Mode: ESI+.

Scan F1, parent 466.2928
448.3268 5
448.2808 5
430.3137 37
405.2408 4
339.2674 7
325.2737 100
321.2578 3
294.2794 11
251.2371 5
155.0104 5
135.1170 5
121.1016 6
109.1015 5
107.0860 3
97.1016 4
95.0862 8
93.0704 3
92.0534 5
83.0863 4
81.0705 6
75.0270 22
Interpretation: Lipid: LPE 17:1 (C22H44NO7P, [M+H]+). Double-bond position and branching are not determined. tR 5.9 min.

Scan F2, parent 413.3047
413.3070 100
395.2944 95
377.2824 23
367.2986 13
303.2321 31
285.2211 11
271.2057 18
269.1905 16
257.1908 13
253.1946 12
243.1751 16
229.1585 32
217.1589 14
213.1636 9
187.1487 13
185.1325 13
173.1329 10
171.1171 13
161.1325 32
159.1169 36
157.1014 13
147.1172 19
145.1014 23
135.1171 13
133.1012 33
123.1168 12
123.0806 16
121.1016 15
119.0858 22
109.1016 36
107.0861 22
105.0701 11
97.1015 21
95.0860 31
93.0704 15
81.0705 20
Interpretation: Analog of Elemonic acid (CC(C)=CCCC(C(=O)O)C1CCC2(C)C3=C(CCC12C)C1(C)CCC(=O)C(C)(C)C1CC3); mass difference -42.0470, -C3H6. Formula C27H40O3, [M+H]+. The link is tentative. tR 5.9 min.

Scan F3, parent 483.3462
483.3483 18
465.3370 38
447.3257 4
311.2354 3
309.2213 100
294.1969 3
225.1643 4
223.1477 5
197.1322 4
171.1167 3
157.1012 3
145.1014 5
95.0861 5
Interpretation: Tentative: Polyporenic acid C (C31H46O4, [M+H]+), C=C(CCC(C(=O)O)C1C(O)CC2(C)C3=CCC4C(C)(C)C(=O)CCC4(C)C3=CCC12C)C(C)C, or a close isomer. tR 6.6 min.

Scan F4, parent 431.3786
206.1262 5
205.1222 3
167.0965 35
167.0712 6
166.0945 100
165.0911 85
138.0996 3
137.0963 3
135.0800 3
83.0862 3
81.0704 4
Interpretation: Unknown. tR 6.7 min.

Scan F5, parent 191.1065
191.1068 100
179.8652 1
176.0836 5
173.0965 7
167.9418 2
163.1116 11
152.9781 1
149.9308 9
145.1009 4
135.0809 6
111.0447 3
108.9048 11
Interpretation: Ion formula C12H15O2+; adduct and structure open. tR 7.9 min.

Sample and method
Organism: Mus musculus
Instrument: Q Exactive
Method: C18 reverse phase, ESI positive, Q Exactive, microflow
Material: feces
Time: day 26
Diet phase: returned to normal diet
Treatment: normal diet (control)
Extract: methanol-water (4:1)
Health: healthy
Dataset: 09182020 Mouse diet study microflow
Tags: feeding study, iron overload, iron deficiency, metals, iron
